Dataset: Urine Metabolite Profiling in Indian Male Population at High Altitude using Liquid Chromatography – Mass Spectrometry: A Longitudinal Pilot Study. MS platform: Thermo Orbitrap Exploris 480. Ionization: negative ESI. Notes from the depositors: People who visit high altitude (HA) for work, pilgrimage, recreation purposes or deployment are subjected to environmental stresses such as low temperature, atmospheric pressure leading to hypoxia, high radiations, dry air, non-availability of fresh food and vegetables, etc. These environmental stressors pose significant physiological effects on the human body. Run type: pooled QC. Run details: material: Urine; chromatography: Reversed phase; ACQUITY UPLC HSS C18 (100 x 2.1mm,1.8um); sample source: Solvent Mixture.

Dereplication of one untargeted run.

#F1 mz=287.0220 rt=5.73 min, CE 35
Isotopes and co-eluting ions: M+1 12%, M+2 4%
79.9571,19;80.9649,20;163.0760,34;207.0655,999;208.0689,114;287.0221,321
C11H11O7S-; most likely C11H12O7S as [M-H]-. No structure assigned. Estimated probability 1.00.
Assigned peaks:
- 207.0655 = C11H11O4- (loss of SO3)
- 287.0221 = precursor
Ranked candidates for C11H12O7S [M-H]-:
- O=C1CCC(Cc2ccc(OS(=O)(=O)O)c(O)c2)O1 (0.19)
- O=C1CCC(Cc2ccc(O)c(OS(=O)(=O)O)c2)O1 (0.12)
- not listed (0.69)

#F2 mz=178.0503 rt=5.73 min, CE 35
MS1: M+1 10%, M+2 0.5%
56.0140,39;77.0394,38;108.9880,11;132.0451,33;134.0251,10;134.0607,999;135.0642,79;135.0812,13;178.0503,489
The ion is C9H8NO3-. Possibly formed in the source. Estimated probability 1.00.
Assigned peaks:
- 134.0607 = C8H8NO- (loss of CO2)
- 178.0503 = precursor

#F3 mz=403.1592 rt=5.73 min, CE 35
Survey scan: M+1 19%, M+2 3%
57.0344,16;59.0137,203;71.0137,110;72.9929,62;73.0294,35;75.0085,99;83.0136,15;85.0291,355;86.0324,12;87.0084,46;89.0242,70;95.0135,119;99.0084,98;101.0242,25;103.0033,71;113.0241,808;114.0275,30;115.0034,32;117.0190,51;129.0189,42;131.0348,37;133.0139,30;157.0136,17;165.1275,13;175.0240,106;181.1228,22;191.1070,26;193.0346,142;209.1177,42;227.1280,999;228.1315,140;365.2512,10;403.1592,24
C18H27O10-; most likely C18H28O10 as [M-H]-. No structure assigned. Estimated probability 0.98.
Assigned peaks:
- 59.0137 = C2H3O2-
- 71.0137 = C3H3O2-
- 72.9929 = C2HO3-
- 75.0085 = C2H3O3-
- 85.0291 = C4H5O2-
- 87.0084 = C3H3O3-
- 89.0242 = C3H5O3-
- 95.0135 = C5H3O2-
- 99.0084 = C4H3O3-
- 103.0033 = C3H3O4-
- 113.0241 = C5H5O3-
- 117.0190 = C4H5O4-
- 129.0189 = C5H5O4-
- 175.0240 = C6H7O6-
- 193.0346 = C6H9O7-
- 209.1177 = C12H17O3-
- 227.1280 = C12H19O4-
- 403.1592 = precursor

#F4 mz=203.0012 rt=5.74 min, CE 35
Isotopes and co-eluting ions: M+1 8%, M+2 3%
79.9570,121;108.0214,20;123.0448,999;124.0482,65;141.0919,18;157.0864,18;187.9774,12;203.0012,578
C7H7O5S-; most likely C7H8O5S as [M-H]-. No structure assigned. Class: Organic sulfuric acids and derivatives. Estimated probability 0.99.
Assigned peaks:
- 123.0448 = C7H7O2- (loss of SO3)
- 203.0012 = precursor

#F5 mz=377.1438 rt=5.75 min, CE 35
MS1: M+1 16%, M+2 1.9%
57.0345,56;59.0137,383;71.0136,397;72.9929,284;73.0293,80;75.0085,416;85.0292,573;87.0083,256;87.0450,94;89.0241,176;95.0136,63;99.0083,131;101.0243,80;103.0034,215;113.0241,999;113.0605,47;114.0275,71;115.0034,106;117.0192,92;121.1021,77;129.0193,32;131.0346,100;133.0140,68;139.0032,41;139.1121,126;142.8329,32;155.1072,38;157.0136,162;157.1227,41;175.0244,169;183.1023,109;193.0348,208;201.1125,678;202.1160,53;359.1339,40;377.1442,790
C16H25O10-; most likely C16H26O10 as [M-H]-. No structure assigned. Estimated probability 0.98.
Assigned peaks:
- 57.0345 = C3H5O-
- 59.0137 = C2H3O2-
- 71.0136 = C3H3O2-
- 72.9929 = C2HO3-
- 73.0293 = C3H5O2-
- 75.0085 = C2H3O3-
- 85.0292 = C4H5O2-
- 87.0083 = C3H3O3-
- 87.0450 = C4H7O2-
- 89.0241 = C3H5O3-
- 95.0136 = C5H3O2-
- 99.0083 = C4H3O3-
- 101.0243 = C4H5O3-
- 103.0034 = C3H3O4-
- 113.0241 = C5H5O3-
- 113.0605 = C6H9O2-
- 115.0034 = C4H3O4-
- 117.0192 = C4H5O4-
- 121.1021 = C9H13-
- 131.0346 = C5H7O4-
- 133.0140 = C4H5O5-
- 139.1121 = C9H15O-
- 157.0136 = C6H5O5-
- 157.1227 = C9H17O2-
- 175.0244 = C6H7O6-
- 183.1023 = C10H15O3-
- 193.0348 = C6H9O7-
- 201.1125 = C10H17O4-
- 377.1442 = precursor

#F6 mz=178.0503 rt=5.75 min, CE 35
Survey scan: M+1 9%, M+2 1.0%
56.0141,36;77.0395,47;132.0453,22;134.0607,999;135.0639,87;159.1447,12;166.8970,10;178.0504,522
The ion is C9H8NO3-. Possibly formed in the source. Estimated probability 1.00.
Assigned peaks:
- 77.0395 = C6H5-
- 134.0607 = C8H8NO- (loss of CO2)
- 178.0504 = precursor

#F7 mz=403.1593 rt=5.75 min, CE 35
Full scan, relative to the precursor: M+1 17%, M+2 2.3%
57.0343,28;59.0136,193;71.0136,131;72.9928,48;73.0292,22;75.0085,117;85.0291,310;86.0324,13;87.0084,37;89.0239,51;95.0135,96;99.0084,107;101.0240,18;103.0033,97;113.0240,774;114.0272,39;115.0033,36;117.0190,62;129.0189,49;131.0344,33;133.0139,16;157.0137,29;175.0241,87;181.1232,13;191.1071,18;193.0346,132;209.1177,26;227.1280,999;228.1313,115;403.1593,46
C18H27O10-; most likely C18H28O10 as [M-H]-. No structure assigned. Estimated probability 0.98.
Assigned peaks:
- 59.0136 = C2H3O2-
- 71.0136 = C3H3O2-
- 72.9928 = C2HO3-
- 75.0085 = C2H3O3-
- 85.0291 = C4H5O2-
- 89.0239 = C3H5O3-
- 95.0135 = C5H3O2-
- 99.0084 = C4H3O3-
- 103.0033 = C3H3O4-
- 113.0240 = C5H5O3-
- 117.0190 = C4H5O4-
- 129.0189 = C5H5O4-
- 175.0241 = C6H7O6-
- 193.0346 = C6H9O7-
- 227.1280 = C12H19O4-
- 403.1593 = precursor

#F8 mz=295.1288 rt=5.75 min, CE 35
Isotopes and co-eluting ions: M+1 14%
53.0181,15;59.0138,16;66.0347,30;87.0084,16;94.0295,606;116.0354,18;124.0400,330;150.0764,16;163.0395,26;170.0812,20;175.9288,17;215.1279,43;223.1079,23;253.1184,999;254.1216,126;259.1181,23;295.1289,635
C14H19N2O5-; most likely C14H20N2O5 as [M-H]-. No structure assigned. Estimated probability 0.99.
Assigned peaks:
- 94.0295 = C5H4NO-
- 124.0400 = C6H6NO2-
- 253.1184 = C12H17N2O4- (loss of C2H2O)
- 295.1289 = precursor
Ranked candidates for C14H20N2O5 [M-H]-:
- CC(=O)NC(CCCCn1c(C=O)ccc1CO)C(=O)O (in silico) (0.19)
- not listed (0.81)

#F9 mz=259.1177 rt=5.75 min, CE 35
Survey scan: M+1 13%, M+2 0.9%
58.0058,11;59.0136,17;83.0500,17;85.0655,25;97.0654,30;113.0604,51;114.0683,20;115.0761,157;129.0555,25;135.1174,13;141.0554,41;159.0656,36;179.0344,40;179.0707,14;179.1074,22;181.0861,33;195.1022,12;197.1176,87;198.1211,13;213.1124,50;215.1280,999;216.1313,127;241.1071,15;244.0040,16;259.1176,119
The ion is C12H19O6-. Estimated probability 1.00.
Assigned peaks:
- 113.0604 = C6H9O2-
- 115.0761 = C6H11O2-
- 141.0554 = C7H9O3-
- 197.1176 = C11H17O3- (loss of CH2O3)
- 213.1124 = C11H17O4- (loss of CH2O2)
- 215.1280 = C11H19O4- (loss of CO2)
- 259.1176 = precursor

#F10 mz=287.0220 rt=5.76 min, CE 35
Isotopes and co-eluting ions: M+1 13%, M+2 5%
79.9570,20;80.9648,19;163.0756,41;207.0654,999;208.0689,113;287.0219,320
C11H11O7S-; most likely C11H12O7S as [M-H]-. No structure assigned. Estimated probability 1.00.
Assigned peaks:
- 163.0756 = C10H11O2-
- 207.0654 = C11H11O4- (loss of SO3)
- 287.0219 = precursor
Ranked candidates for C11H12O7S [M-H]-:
- O=C1CCC(Cc2ccc(OS(=O)(=O)O)c(O)c2)O1 (0.19)
- O=C1CCC(Cc2ccc(O)c(OS(=O)(=O)O)c2)O1 (0.12)
- not listed (0.69)

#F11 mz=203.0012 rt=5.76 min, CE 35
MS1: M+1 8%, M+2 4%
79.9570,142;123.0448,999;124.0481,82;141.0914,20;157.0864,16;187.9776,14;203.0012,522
C7H7O5S-; most likely C7H8O5S as [M-H]-. No structure assigned. Class: Organic sulfuric acids and derivatives. Estimated probability 0.99.
Assigned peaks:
- 123.0448 = C7H7O2- (loss of SO3)
- 203.0012 = precursor

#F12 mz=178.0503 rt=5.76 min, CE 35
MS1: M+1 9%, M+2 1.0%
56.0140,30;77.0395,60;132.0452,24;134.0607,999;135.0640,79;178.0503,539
The ion is C9H8NO3-. Possibly formed in the source. Estimated probability 1.00.
Assigned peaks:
- 77.0395 = C6H5-
- 134.0607 = C8H8NO- (loss of CO2)
- 178.0503 = precursor

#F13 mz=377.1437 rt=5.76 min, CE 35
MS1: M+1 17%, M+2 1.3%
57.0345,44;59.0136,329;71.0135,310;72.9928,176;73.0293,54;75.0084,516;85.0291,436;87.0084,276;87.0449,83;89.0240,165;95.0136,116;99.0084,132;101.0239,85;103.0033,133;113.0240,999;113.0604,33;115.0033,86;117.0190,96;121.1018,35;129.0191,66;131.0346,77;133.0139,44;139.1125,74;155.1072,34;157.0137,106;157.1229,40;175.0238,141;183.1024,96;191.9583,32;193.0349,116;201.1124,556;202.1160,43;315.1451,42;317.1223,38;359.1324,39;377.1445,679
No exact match. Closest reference: alpha-CEHC glucuronide, Cc1c(C)c2c(c(C)c1OC1OC(C(=O)O)C(O)C(O)C1O)CCC(C)(CCC(=O)O)O2 ([M-H]- 453.1766), shifted by -76.0313 (-C6H4). (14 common, 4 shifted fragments) Likely C16H26O10, observed as [M-H]-. The formula is firmer than the structure.
Assigned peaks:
- 59.0136 = C2H3O2-
- 71.0135 = C3H3O2-
- 72.9928 = C2HO3-
- 75.0084 = C2H3O3-
- 85.0291 = C4H5O2-
- 87.0084 = C3H3O3-
- 87.0449 = C4H7O2-
- 95.0136 = C5H3O2-
- 99.0084 = C4H3O3-
- 103.0033 = C3H3O4-
- 113.0240 = C5H5O3-
- 117.0190 = C4H5O4-
- 129.0191 = C5H5O4-
- 157.1229 = C9H17O2-
- 175.0238 = C6H7O6-
- 201.1124 = C10H17O4-
- 377.1445 = precursor

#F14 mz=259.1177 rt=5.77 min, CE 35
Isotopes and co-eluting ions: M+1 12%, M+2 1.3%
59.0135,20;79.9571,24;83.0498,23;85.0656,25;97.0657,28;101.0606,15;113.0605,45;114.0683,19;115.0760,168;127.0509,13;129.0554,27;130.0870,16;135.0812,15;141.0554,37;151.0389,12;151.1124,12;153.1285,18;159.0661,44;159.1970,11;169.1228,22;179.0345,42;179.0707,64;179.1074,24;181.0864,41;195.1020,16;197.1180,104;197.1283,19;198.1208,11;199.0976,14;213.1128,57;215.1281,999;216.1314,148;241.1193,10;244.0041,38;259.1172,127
The ion is C12H19O6-. Estimated probability 1.00.
Assigned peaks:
- 113.0605 = C6H9O2-
- 115.0760 = C6H11O2-
- 159.0661 = C7H11O4-
- 179.0345 = C9H7O4- (loss of C3H12O2)
- 179.0707 = C10H11O3- (loss of C2H8O3)
- 181.0864 = C10H13O3- (loss of C2H6O3)
- 197.1180 = C11H17O3- (loss of CH2O3)
- 213.1128 = C11H17O4- (loss of CH2O2)
- 215.1281 = C11H19O4- (loss of CO2)
- 259.1172 = precursor

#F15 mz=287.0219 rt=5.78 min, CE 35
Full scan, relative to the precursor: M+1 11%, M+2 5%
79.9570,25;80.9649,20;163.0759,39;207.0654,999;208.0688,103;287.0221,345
C11H11O7S-; most likely C11H12O7S as [M-H]-. No structure assigned. Estimated probability 1.00.
Assigned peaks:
- 207.0654 = C11H11O4- (loss of SO3)
- 287.0221 = precursor
Ranked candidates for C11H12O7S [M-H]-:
- O=C1CCC(Cc2ccc(OS(=O)(=O)O)c(O)c2)O1 (0.19)
- O=C1CCC(Cc2ccc(O)c(OS(=O)(=O)O)c2)O1 (0.12)
- not listed (0.69)

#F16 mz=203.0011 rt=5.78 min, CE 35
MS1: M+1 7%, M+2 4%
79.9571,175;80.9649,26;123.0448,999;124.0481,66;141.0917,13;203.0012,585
C7H7O5S-; most likely C7H8O5S as [M-H]-. No structure assigned. Class: Organic sulfuric acids and derivatives. Estimated probability 1.00.
Assigned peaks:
- 123.0448 = C7H7O2- (loss of SO3)
- 203.0012 = precursor
Ranked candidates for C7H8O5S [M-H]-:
- 2-Methoxyphenol sulfate, COc1ccccc1OS(=O)(=O)O (0.26)
- 3-Methoxyphenol sulfate, COc1cccc(OS(=O)(=O)O)c1 (0.07)
- not listed (0.67)

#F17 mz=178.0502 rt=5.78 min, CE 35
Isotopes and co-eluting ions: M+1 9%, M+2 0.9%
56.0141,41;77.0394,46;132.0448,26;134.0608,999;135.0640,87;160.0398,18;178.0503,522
The ion is C9H8NO3-. Estimated probability 1.00.
Assigned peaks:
- 56.0141 = C2H2NO-
- 77.0394 = C6H5-
- 134.0608 = C8H8NO- (loss of CO2)
- 178.0503 = precursor

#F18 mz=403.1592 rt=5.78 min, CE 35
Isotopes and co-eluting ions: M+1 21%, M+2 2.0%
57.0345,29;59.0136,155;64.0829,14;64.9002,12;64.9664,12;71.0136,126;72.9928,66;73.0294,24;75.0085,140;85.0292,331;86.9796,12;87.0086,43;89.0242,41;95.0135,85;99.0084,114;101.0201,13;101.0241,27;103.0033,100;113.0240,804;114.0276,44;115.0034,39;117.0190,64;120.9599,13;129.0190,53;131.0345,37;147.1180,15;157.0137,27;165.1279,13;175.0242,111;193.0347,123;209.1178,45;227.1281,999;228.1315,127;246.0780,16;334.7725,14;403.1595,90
C18H27O10-; most likely C18H28O10 as [M-H]-. No structure assigned. Estimated probability 0.98.
Assigned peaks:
- 59.0136 = C2H3O2-
- 71.0136 = C3H3O2-
- 72.9928 = C2HO3-
- 75.0085 = C2H3O3-
- 85.0292 = C4H5O2-
- 87.0086 = C3H3O3-
- 89.0242 = C3H5O3-
- 95.0135 = C5H3O2-
- 99.0084 = C4H3O3-
- 103.0033 = C3H3O4-
- 113.0240 = C5H5O3-
- 117.0190 = C4H5O4-
- 129.0190 = C5H5O4-
- 175.0242 = C6H7O6-
- 193.0347 = C6H9O7-
- 209.1178 = C12H17O3-
- 227.1281 = C12H19O4-
- 403.1595 = precursor
